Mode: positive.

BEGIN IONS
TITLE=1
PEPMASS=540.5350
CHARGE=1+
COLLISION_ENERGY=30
55.0543 27 C4H7+
57.0700 37 C4H9+
60.0572 27
75.0978 28
76.1071 29
88.0759 84 C4H10NO+
102.0915 72 C5H12NO+
107.9668 28
162.8661 29
256.2636 330 C16H34NO+
283.2636 103 C18H35O2+
284.2952 118 C18H38NO+
311.2943 330 C20H39O2+
540.5358 999 C34H70NO3+ precursor
END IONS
Ion formula C34H70NO3+; adduct and structure open. It comes off at 22.6 min.

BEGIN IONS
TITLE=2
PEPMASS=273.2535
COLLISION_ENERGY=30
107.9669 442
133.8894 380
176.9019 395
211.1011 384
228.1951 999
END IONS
No confident match or formula. It comes off at 22.7 min.

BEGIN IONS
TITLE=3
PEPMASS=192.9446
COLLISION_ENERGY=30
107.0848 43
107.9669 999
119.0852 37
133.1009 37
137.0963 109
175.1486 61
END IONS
No confident match or formula. It comes off at 22.5 min.

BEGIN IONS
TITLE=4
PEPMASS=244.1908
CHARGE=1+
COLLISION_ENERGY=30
55.0546 119 C4H7+ (C9H19NO3 lost)
57.0702 50 C4H9+ (C9H17NO3 lost)
67.0541 220 C5H7+ (C8H19NO3 lost)
69.0699 173 C5H9+ (C8H17NO3 lost)
79.0548 97 C6H7+ (C7H19NO3 lost)
81.0705 480 C6H9+ (C7H17NO3 lost)
83.0861 359 C6H11+ (C7H15NO3 lost)
85.0657 55 C5H9O+ (C8H17NO2 lost)
90.9770 127
93.0703 106 C7H9+ (C6H17NO3 lost)
95.0857 320 C7H11+ (C6H15NO3 lost)
97.0648 119 C6H9O+ (C7H17NO2 lost)
97.1013 289 C7H13+ (C6H13NO3 lost)
107.0855 198 C8H11+ (C5H15NO3 lost)
107.9668 548
109.1014 65 C8H13+ (C5H13NO3 lost)
111.0806 131 C7H11O+ (C6H15NO2 lost)
111.1172 58 C8H15+ (C5H11NO3 lost)
121.1013 232 C9H13+ (C4H13NO3 lost)
125.0962 77 C8H13O+ (C5H13NO2 lost)
131.0855 81 C10H11+ (C3H15NO3 lost)
133.1015 159 C10H13+ (C3H13NO3 lost)
147.1176 76 C11H15+ (C2H11NO3 lost)
149.1331 66 C11H17+ (C2H9NO3 lost)
163.1482 450 C12H19+ (CH7NO3 lost)
173.1327 254 C13H17+ (H9NO3 lost)
180.1755 167 C12H22N+ (CH2O2 + H2O lost)
181.1590 330 C12H21O+ (CH5NO2 lost)
191.1441 118 C13H19O+ (2 H2O + NH3 lost)
198.1859 94 C12H24NO+ (CH2O2 lost)
200.1646 51 C11H22NO2+ (C2H4O lost)
208.1705 76 C13H22NO+ (2 H2O lost)
209.1537 550 C13H21O2+ (H2O + NH3 lost)
226.1803 999 C13H24NO2+ (H2O lost)
227.1639 233 C13H23O3+ (NH3 lost)
244.1905 405 C13H26NO3+ precursor
END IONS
Ion formula C13H26NO3+; adduct and structure open. It comes off at 22.3 min.
Ranked candidates for C13H25NO3 [M+H]+: 13-amino-13-oxotridecanoic acid, NC(=O)CCCCCCCCCCCC(=O)O (in silico): 0.13; something else: 0.87

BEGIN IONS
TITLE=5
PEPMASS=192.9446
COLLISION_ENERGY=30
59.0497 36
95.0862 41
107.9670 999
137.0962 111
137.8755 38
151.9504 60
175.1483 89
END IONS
Unknown. It comes off at 22.2 min.

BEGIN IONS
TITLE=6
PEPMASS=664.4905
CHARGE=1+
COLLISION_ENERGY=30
57.0702 156 C4H9+
69.0699 83 C5H9+
71.0857 60 C5H11+
81.0704 81 C6H9+
83.0863 63 C6H11+
94.9788 54
95.0858 80 C7H11+
107.9672 92
136.0621 115
173.9772 49
242.2154 52
243.0090 51
351.1245 51
523.4724 999 C33H63O4+ (C2H8NO4P lost)
END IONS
PE 30:0, C35H70NO8P, [M+H]+; phosphatidylethanolamine by its class-specific fragments. It comes off at 21.8 min.

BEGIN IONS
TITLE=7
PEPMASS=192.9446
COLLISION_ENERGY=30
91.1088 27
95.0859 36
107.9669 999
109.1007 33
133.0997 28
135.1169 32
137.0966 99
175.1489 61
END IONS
Unknown. It comes off at 21.7 min.

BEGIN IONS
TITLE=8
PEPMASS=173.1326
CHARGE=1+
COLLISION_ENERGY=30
91.0543 61 C7H7+ (C6H10 lost)
93.0698 39 C7H9+ (C6H8 lost)
105.0702 41 C8H9+ (C5H8 lost)
115.0377 20
117.0697 76 C9H9+ (C4H8 lost)
131.0856 498 C10H11+ (C3H6 lost)
145.1014 81 C11H13+ (C2H4 lost)
173.1326 999 C13H17+ precursor
END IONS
Ion formula C13H17+; adduct and structure open. It comes off at 22.3 min.

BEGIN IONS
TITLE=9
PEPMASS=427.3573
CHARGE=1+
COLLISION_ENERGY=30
81.0703 113 C6H9+
95.0856 171 C7H11+
107.9667 249
119.0856 263 C9H11+
121.1016 137 C9H13+
131.0857 141 C10H11+
133.1019 147 C10H13+
135.1167 150 C10H15+
145.1015 163 C11H13+
147.1170 140 C11H15+
149.1329 172 C11H17+
159.1170 161 C12H15+
161.1329 141 C12H17+
173.1320 126 C13H17+
175.1486 534 C13H19+
177.1642 337 C13H21+
187.1479 170 C14H19+
189.1639 252 C14H21+
193.1587 603 C13H21O+
201.1638 405 C15H21+
203.1801 281 C15H23+
207.1748 147 C14H23O+
215.1797 842 C16H23+
243.2127 190
287.2403 113
391.3356 260 C29H43+ (2 H2O lost)
409.3463 999 C29H45O+ (H2O lost)
427.3573 539 C29H47O2+ precursor
END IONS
Likely formula C29H46O2 ([M+H]+, ion C29H47O2+). It comes off at 22.6 min.

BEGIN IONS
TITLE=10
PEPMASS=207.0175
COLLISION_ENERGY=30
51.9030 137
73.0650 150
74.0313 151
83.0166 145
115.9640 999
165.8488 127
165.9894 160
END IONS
Unassigned. It comes off at 21.5 min.

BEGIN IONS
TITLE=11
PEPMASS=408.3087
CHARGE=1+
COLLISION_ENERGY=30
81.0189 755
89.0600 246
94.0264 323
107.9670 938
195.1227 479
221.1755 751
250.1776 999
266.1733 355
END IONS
Unassigned. It comes off at 22.5 min.

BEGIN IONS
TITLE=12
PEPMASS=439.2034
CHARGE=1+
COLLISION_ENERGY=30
57.0702 194 C4H9+
107.9670 32
114.9755 17
184.8889 43
223.7433 20
269.8676 33
327.0782 810 C18H16O4P+ (C8H16 lost)
383.1409 358 C22H24O4P+ (C4H8 lost)
383.1946 28
439.2039 999 C26H32O4P+ precursor
END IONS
Likely formula C26H31O4P ([M+H]+, ion C26H32O4P+). It comes off at 22.4 min.
Ranked candidates for C26H31O4P [M+H]+: bis(4-tert-butylphenyl) phenyl phosphate, CC(C)(C)c1ccc(OP(=O)(Oc2ccccc2)Oc2ccc(C(C)(C)C)cc2)cc1: 0.16; bis(2-tert-butylphenyl) phenyl phosphate, CC(C)(C)c1ccccc1OP(=O)(Oc1ccccc1)Oc1ccccc1C(C)(C)C: 0.15; (2,4-ditert-butylphenyl) diphenyl phosphate, CC(C)(C)c1ccc(OP(=O)(Oc2ccccc2)Oc2ccccc2)c(C(C)(C)C)c1: 0.05; bis(3-tert-butylphenyl) phenyl phosphate, CC(C)(C)c1cccc(OP(=O)(Oc2ccccc2)Oc2cccc(C(C)(C)C)c2)c1: 0.03; something else: 0.61

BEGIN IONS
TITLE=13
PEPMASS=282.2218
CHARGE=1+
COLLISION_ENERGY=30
87.0959 10
134.0969 41 C9H12N+ (C11H16 lost)
211.1360 30 C15H17N+•
271.3354 9
282.2219 999 C20H28N+ precursor
END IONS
Ion formula C20H28N+; adduct and structure open. It comes off at 21.9 min.

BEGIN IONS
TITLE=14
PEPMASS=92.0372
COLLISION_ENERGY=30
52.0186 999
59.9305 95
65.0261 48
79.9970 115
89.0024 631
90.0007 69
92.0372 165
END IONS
Unassigned. It comes off at 22.3 min.

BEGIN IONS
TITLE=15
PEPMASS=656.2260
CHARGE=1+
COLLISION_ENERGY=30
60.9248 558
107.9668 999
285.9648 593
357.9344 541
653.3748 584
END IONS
Unassigned. It comes off at 22.1 min.

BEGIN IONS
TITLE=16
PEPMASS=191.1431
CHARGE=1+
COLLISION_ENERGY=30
59.0498 56 C3H7O+ (C10H12 lost)
59.0614 52
67.0544 51 C5H7+ (C8H12O lost)
73.0285 233
79.0545 51 C6H7+ (C7H12O lost)
81.0704 67 C6H9+ (C7H10O lost)
93.0704 216 C7H9+ (C6H10O lost)
95.0860 105 C7H11+ (C6H8O lost)
97.0651 51 C6H9O+ (C7H10 lost)
105.9629 226
107.0858 202 C8H11+ (C5H8O lost)
109.0649 56 C7H9O+ (C6H10 lost)
123.9727 63
131.0857 272 C10H11+ (C3H8O lost)
139.9813 50
145.1018 59 C11H13+ (C2H6O lost)
147.1173 143 C11H15+ (C2H4O lost)
149.9536 104
173.1327 713 C13H17+ (H2O lost)
191.1430 999 C13H19O+ precursor
END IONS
Ion formula C13H19O+; adduct and structure open. It comes off at 22.3 min.

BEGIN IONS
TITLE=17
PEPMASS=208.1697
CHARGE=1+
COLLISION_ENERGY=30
55.0546 53 C4H7+ (C9H15NO lost)
67.0545 182 C5H7+ (C8H15NO lost)
79.0546 94 C6H7+ (C7H15NO lost)
81.0704 375 C6H9+ (C7H13NO lost)
83.0861 82 C6H11+ (C7H11NO lost)
87.9945 44
91.0547 52 C7H7+ (C6H15NO lost)
93.0701 204 C7H9+ (C6H13NO lost)
95.0858 361 C7H11+ (C6H11NO lost)
97.0647 43 C6H9O+ (C7H13N lost)
100.0764 59 C5H10NO+ (C8H12 lost)
107.0856 381 C8H11+ (C5H11NO lost)
109.1015 103 C8H13+ (C5H9NO lost)
114.0916 91 C6H12NO+ (C7H10 lost)
117.0695 58
126.0916 71 C7H12NO+ (C6H10 lost)
131.0859 292 C10H11+ (C3H11NO lost)
147.1172 205 C11H15+ (C2H7NO lost)
149.1330 214 C11H17+ (C2H5NO lost)
163.1487 126 C12H19+ (CH3NO lost)
173.1327 999 C13H17+ (H2O + NH3 lost)
180.1751 56 C12H22N+ (CO lost)
191.1432 642 C13H19O+ (NH3 lost)
208.1696 447 C13H22NO+ precursor
END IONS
Ion formula C13H22NO+; adduct and structure open. It comes off at 22.4 min.

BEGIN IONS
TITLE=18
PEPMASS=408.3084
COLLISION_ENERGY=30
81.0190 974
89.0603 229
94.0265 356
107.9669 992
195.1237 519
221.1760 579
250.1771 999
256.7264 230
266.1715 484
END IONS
No confident match or formula. It comes off at 22.7 min.

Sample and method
Instrument: Thermo Q Exactive Orbitrap
Preparation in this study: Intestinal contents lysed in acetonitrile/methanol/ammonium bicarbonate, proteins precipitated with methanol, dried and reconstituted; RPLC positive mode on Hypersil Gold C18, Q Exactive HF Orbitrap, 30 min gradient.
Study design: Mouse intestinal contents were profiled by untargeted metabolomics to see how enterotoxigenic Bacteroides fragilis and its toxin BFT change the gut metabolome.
Run type: pooled QC
Sample: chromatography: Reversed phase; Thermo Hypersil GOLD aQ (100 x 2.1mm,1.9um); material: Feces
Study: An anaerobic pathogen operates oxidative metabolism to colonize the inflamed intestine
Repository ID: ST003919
